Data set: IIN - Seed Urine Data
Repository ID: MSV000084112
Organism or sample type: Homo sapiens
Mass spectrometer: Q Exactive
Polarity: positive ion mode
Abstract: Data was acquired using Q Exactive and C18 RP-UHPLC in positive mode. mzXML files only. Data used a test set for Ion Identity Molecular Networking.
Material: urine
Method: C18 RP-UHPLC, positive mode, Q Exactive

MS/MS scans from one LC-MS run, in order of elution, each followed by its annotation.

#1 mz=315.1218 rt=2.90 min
(60.0812, 7); (67.0546, 7) C5H7+; (81.0701, 4); (85.0284, 14) C4H5O2+
(93.0697, 9) C7H9+; (95.0854, 5) C7H11+; (99.0805, 4); (105.0334, 6) C7H5O+
(107.0491, 8) C7H7O+; (111.0804, 49) C7H11O+; (112.0835, 6); (113.0960, 7) C7H13O+
(121.0646, 10) C8H9O+ loss of C10H10O4; (123.0439, 10) C7H7O2+ loss of C11H12O3; (147.0440, 5) C9H7O2+ loss of C9H12O3; (149.0597, 100) C9H9O2+ loss of C9H10O3
(150.0631, 5); (161.0597, 3); (170.0599, 4); (254.1859, 4)
(261.0905, 6) C18H13O2+ loss of 3 H2O; (279.1017, 5) C18H15O3+ loss of 2 H2O; (297.1112, 10) C18H17O4+ loss of H2O
Annotation: Composition C18H19O5+; not identified further. Estimated probability 0.96.

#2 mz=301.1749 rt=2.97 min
(60.0812, 8) C3H10N+; (70.0654, 16) C4H8N+; (71.0857, 7) C5H11+; (85.0284, 30) C4H5O2+
(86.0965, 22) C5H12N+; (99.0804, 11) C6H11O+; (116.0705, 100) C5H10NO2+ loss of C9H15NO3; (158.1175, 33) C8H16NO2+ loss of C6H9NO3
(159.1015, 4) C8H15O3+ loss of C6H10N2O2
Annotation: Ion C14H25N2O5+, likely [M+H]+ of C14H24N2O5; structure open. Class: Carboxylic acids and derivatives. Estimated probability 0.96.
Ranked candidates for C14H24N2O5 [M+H]+: CCC(C)C(NC(=O)C(C)O)C(=O)N1CCCC1C(=O)O (in silico) 0.14; something else 0.86

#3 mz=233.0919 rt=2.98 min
(58.0656, 3) C3H8N+ loss of C9H5NO3; (61.0400, 2); (80.0498, 3) C5H6N+ loss of C7H7NO3; (91.0542, 1)
(93.0699, 1); (121.0759, 4) C7H9N2+ loss of C5H4O3; (139.0865, 17); (146.0600, 3) C9H8NO+ loss of C3H5NO2
(146.0838, 1); (150.0076, 1); (159.0917, 26) C10H11N2+ loss of C2H2O3; (160.0957, 1)
(161.1073, 3) C10H13N2+ loss of C2O3; (168.9459, 1); (186.0912, 4); (187.0862, 9) C11H11N2O+ loss of CH2O2
(189.1020, 5) C11H13N2O+ loss of CO2; (192.0290, 1); (215.0824, 4); (233.0920, 100) C12H13N2O3+ (precursor)
Annotation: Ion C12H13N2O3+, likely [M+H]+ of C12H12N2O3; structure open. Class: Furans. Estimated probability 0.98.

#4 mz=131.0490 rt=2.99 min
(61.0400, 7); (77.0129, 7); (89.0183, 4); (95.0491, 3)
(98.0236, 15); (103.0541, 100) C8H7+ loss of CO; (104.0574, 4); (116.9970, 3)
(131.0491, 41) C9H7O+ (precursor)
Annotation: Composition C9H7O+; not identified further. Estimated probability 0.94.
Ranked candidates: Indenone, O=C1C=Cc2ccccc21 as [M+H]+ 0.05; Cinnamic acid, O=C(O)C=Cc1ccccc1 as [M+H-H2O]+ 0.05; something else 0.90

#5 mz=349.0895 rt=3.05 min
(61.0400, 6); (62.0605, 7); (72.0810, 12); (81.0698, 21) C6H9+
(84.0444, 14); (85.0285, 26) C4H5O2+; (88.0392, 14); (93.0699, 11) C7H9+
(95.0853, 13) C7H11+; (105.0698, 6) C8H9+; (107.0854, 33) C8H11+; (109.0649, 6) C7H9O+
(114.0660, 16); (121.1012, 13) C9H13+; (122.0267, 32); (123.1169, 7) C9H15+
(130.0499, 66); (130.0649, 24); (131.0857, 7) C10H11+; (135.0803, 7) C9H11O+
(145.1009, 14) C11H13+; (149.0960, 21) C10H13O+ loss of C5H5NaO7; (151.1116, 7) C10H15O+ loss of C5H3NaO7; (162.0220, 15)
(163.1113, 13) C11H15O+ loss of C4H3NaO7; (164.0375, 17); (173.0576, 28) C9H10NaO2+ loss of C6H8O6; (181.0106, 29) C6H6NaO5+ loss of C9H12O3
(181.0862, 14) C10H13O3+ loss of C5H5NaO5; (191.1065, 21) C12H15O2+ loss of C3H3NaO6; (199.0210, 100) C6H8NaO6+ loss of C9H10O2; (199.0963, 14) C10H15O4+ loss of C5H3NaO4
(209.1172, 11) C12H17O3+ loss of C3HNaO5; (243.1129, 12); (271.1079, 7); (349.0893, 25) C15H18NaO8+ (precursor)
Annotation: Ion C15H18NaO8+, likely [M+Na]+ of C15H18O8; structure open. Class: Organooxygen compounds. Estimated probability 0.95.

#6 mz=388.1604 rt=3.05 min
(60.0812, 3); (61.0400, 8); (81.0699, 7) C6H9+; (85.0284, 13) C4H5O2+
(91.0541, 3); (93.0699, 5) C7H9+; (95.0854, 11) C7H11+; (99.0805, 4)
(105.0698, 7) C8H9+; (107.0855, 6) C8H11+; (109.1011, 3); (119.0854, 36) C9H11+
(120.0887, 7); (121.1010, 13) C9H13+; (133.0649, 4) C9H9O+; (133.1011, 54) C10H13+
(134.1043, 9); (135.1167, 13) C10H15+; (141.0180, 5) C6H5O4+; (147.1165, 5) C11H15+
(149.0963, 7) C10H13O+; (151.0749, 5) C9H11O2+; (167.1067, 7) C10H15O2+; (175.1480, 100) C13H19+
(176.1513, 25); (177.0909, 47) C11H13O2+; (191.1067, 3); (193.1587, 9) C13H21O+ loss of C4H5NO8
(195.1013, 6) C11H15O3+ loss of C6H11NO6; (211.1321, 4) C12H19O3+ loss of C5H7NO6; (293.1375, 4)
Annotation: Ion C17H26NO9+, likely [M+NH4]+ of C17H22O9; structure open. Estimated probability 0.98.

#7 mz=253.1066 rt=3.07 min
(55.0546, 5) C4H7+ loss of C9H10O5; (67.0546, 5) C5H7+ loss of C8H10O5; (79.0543, 7) C6H7+ loss of C7H10O5; (81.0700, 7) C6H9+ loss of C7H8O5
(85.0285, 17) C4H5O2+ loss of C9H12O3; (91.0541, 6) C7H7+ loss of C6H10O5; (93.0698, 8) C7H9+ loss of C6H8O5; (95.0491, 5) C6H7O+ loss of C7H10O4
(101.0596, 5) C5H9O2+ loss of C8H8O3; (105.0698, 9) C8H9+ loss of C5H8O5; (107.0490, 5) C7H7O+ loss of C6H10O4; (107.0856, 6) C8H11+ loss of C5H6O5
(111.0440, 7) C6H7O2+ loss of C7H10O3; (114.0661, 15); (117.0696, 6) C9H9+ loss of C4H8O5; (119.0854, 10) C9H11+ loss of C4H6O5
(121.0647, 5) C8H9O+ loss of C5H8O4; (123.0439, 8) C7H7O2+ loss of C6H10O3; (131.0854, 5) C10H11+ loss of C3H6O5; (133.1012, 8) C10H13+ loss of C3H4O5
(135.0803, 22) C9H11O+ loss of C4H6O4; (143.0855, 6) C11H11+ loss of C2H6O5; (147.0803, 36) C10H11O+ loss of C3H6O4; (149.0961, 10) C10H13O+ loss of C3H4O4
(161.0961, 29) C11H13O+ loss of C2H4O4; (171.0802, 5) C12H11O+ loss of CH6O4; (175.0753, 10) C11H11O2+ loss of C2H6O3; (189.0908, 22) C12H13O2+ loss of CH2O2 + H2O
(191.1062, 6) C12H15O2+ loss of CH2O3; (193.0858, 100) C11H13O3+ loss of C2H4O2; (194.0890, 5); (207.1014, 58) C12H15O3+ loss of CH2O2
(209.1171, 10) C12H17O3+ loss of CO2; (217.0865, 6) C13H13O3+ loss of 2 H2O; (217.1218, 5); (235.0964, 25) C13H15O4+ loss of H2O
Annotation: Ion C13H17O5+, likely [M+H]+ of C13H16O5; structure open. Estimated probability 0.79.

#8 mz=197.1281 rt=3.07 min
(84.0808, 29) C5H10N+ loss of C5H7NO2; (109.1013, 5) C8H13+ loss of C2H4N2O2; (113.9636, 5); (130.0862, 14) C6H12NO2+ loss of C4H5N
(134.0964, 100) C9H12N+ loss of CH5NO2; (135.1000, 5); (197.1287, 23) C10H17N2O2+ (precursor)
Annotation: Composition C10H17N2O2+; not identified further. Class: Carboxylic acids and derivatives. Estimated probability 1.00.

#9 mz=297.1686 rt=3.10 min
(61.0400, 45); (79.0544, 13) C6H7+; (81.0698, 12) C6H9+; (85.0283, 12) C4H5O2+
(93.0699, 47) C7H9+; (101.0598, 12) C5H9O2+ loss of C11H16O3; (105.0696, 12) C8H9+ loss of C8H16O5; (107.0856, 18) C8H11+ loss of C8H14O5
(111.0440, 15) C6H7O2+ loss of C10H18O3; (117.0699, 28) C9H9+ loss of C7H16O5; (119.0855, 10) C9H11+ loss of C7H14O5; (123.0803, 15) C8H11O+ loss of C8H14O4
(131.0856, 15) C10H11+ loss of C6H14O5; (133.1012, 16) C10H13+ loss of C6H12O5; (135.0803, 27) C9H11O+ loss of C7H14O4; (139.0754, 16) C8H11O2+ loss of C8H14O3
(149.0960, 21) C10H13O+ loss of C6H12O4; (159.0806, 13) C11H11O+ loss of C5H14O4; (169.1007, 11) C13H13+ loss of C3H12O5; (171.1167, 13) C13H15+ loss of C3H10O5
(173.1323, 19) C13H17+ loss of C3H8O5; (177.0911, 33) C11H13O2+ loss of C5H12O3; (183.1167, 14) C14H15+ loss of C2H10O5; (197.1322, 47) C15H17+ loss of CH8O5
(201.1266, 17) C14H17O+ loss of C2H8O4; (207.1167, 12) C16H15+ loss of H10O5; (215.1431, 87) C15H19O+ loss of CH6O4; (219.1384, 10) C14H19O2+ loss of C2H6O3
(225.1272, 28) C16H17O+ loss of H8O4; (233.1532, 21) C15H21O2+ loss of CH2O2 + H2O; (236.1762, 26) C15H24O2+•; (237.1785, 11)
(243.1378, 100) C16H19O2+ loss of 3 H2O; (261.1483, 62) C16H21O3+ loss of 2 H2O; (279.1583, 21) C16H23O4+ loss of H2O; (297.1682, 24) C16H25O5+ (precursor)
Annotation: Tentative composition C16H25O5+. This ion alone may not settle the call. Estimated probability 0.72.

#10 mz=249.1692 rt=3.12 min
(55.0546, 12) C4H7+ loss of C8H18O5; (57.0703, 9) C4H9+ loss of C8H16O5; (67.0545, 16) C5H7+ loss of C7H18O5; (69.0701, 14) C5H9+ loss of C7H16O5
(71.0494, 7) C4H7O+ loss of C8H18O4; (71.0858, 28) C5H11+ loss of C7H14O5; (79.0544, 21) C6H7+ loss of C6H18O5; (81.0700, 27) C6H9+ loss of C6H16O5
(85.0285, 13) C4H5O2+ loss of C8H20O3; (85.1012, 37) C6H13+ loss of C6H12O5; (93.0698, 43) C7H9+ loss of C5H16O5; (95.0855, 100) C7H11+ loss of C5H14O5
(97.0648, 17) C6H9O+ loss of C6H16O4; (99.0439, 11) C5H7O2+ loss of C7H18O3; (99.0804, 29) C6H11O+ loss of C6H14O4; (101.0597, 7) C5H9O2+ loss of C7H16O3
(107.0855, 21) C8H11+ loss of C4H14O5; (113.0596, 10) C6H9O2+ loss of C6H16O3; (113.0960, 93) C7H13O+ loss of C5H12O4; (121.0645, 10) C8H9O+ loss of C4H16O4
(121.1011, 11) C9H13+ loss of C3H12O5; (129.0544, 11) C6H9O3+ loss of C6H16O2; (133.1012, 13) C10H13+ loss of C2H12O5; (135.0805, 10) C9H11O+ loss of C3H14O4
(135.1167, 70) C10H15+ loss of C2H10O5; (149.1325, 53) C11H17+ loss of CH8O5; (151.1117, 18) C10H15O+ loss of C2H10O4; (153.1274, 14) C10H17O+ loss of C2H8O4
(159.1167, 20) C12H15+ loss of H10O5; (167.1427, 11) C11H19O+ loss of CH6O4; (171.0636, 11); (172.0660, 7)
(173.0692, 7); (177.1273, 51) C12H17O+ loss of H8O4; (195.1378, 63) C12H19O2+ loss of 3 H2O; (213.1482, 28) C12H21O3+ loss of 2 H2O
Annotation: Ion C12H25O5+, likely [M+H]+ of C12H24O5; structure open. Estimated probability 1.00.

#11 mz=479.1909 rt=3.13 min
(85.0284, 3); (107.0490, 100) C7H7O+; (121.0647, 10) C8H9O+; (133.0646, 30) C9H9O+
(135.0803, 6) C9H11O+; (141.0182, 4) C6H5O4+; (147.0803, 21) C10H11O+; (159.0803, 22) C11H11O+
(173.0959, 8) C12H13O+; (267.1376, 51) C18H19O2+; (268.1412, 4); (285.1486, 4)
Annotation: Ion C24H31O10+, likely [M+H]+ of C24H30O10; structure open. Class: Lignan glycosides. Estimated probability 0.96.
Ranked candidates for C24H30O10 [M+H]+: Enterodiol glucuronide, O=C(O)C1OC(Oc2cccc(CC(CO)C(CO)Cc3cccc(O)c3)c2)C(O)C(O)C1O 0.11; something else 0.89

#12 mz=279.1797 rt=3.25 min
(61.0400, 14); (67.0546, 29) C5H7+; (69.0702, 16) C5H9+; (71.0493, 17) C4H7O+
(79.0544, 14) C6H7+; (81.0699, 48) C6H9+ loss of C7H18O6; (83.0491, 12) C5H7O+ loss of C8H20O5; (85.0284, 15) C4H5O2+ loss of C9H22O4
(91.0542, 16) C7H7+ loss of C6H20O6; (93.0696, 18) C7H9+ loss of C6H18O6; (95.0855, 15) C7H11+ loss of C6H16O6; (105.0698, 24) C8H9+ loss of C5H18O6
(107.0854, 34) C8H11+ loss of C5H16O6; (109.0648, 12) C7H9O+ loss of C6H18O5; (109.1013, 70) C8H13+ loss of C5H14O6; (113.0596, 20) C6H9O2+ loss of C7H18O4
(119.0855, 13) C9H11+ loss of C4H16O6; (120.0805, 7); (123.0802, 16) C8H11O+ loss of C5H16O5; (123.1166, 34) C9H15+ loss of C4H12O6
(131.0493, 12) C9H7O+ loss of C4H20O5; (133.1010, 100) C10H13+ loss of C3H14O6; (141.1275, 54) C9H17O+ loss of C4H10O5; (149.0237, 14)
(151.1116, 76) C10H15O+ loss of C3H12O5; (156.0113, 13); (165.0911, 7) C10H13O2+ loss of C3H14O4; (169.1223, 88) C10H17O2+ loss of C3H10O4
(197.1320, 11); (199.1330, 25) C11H19O3+ loss of C2H8O3; (204.0438, 21); (215.1437, 12)
(225.1486, 13) C13H21O3+ loss of 3 H2O; (243.1371, 24); (243.1591, 37) C13H23O4+ loss of 2 H2O; (261.1476, 27)
Annotation: Ion C13H27O6+, likely [M+H]+ of C13H26O6; structure open. Estimated probability 0.93.
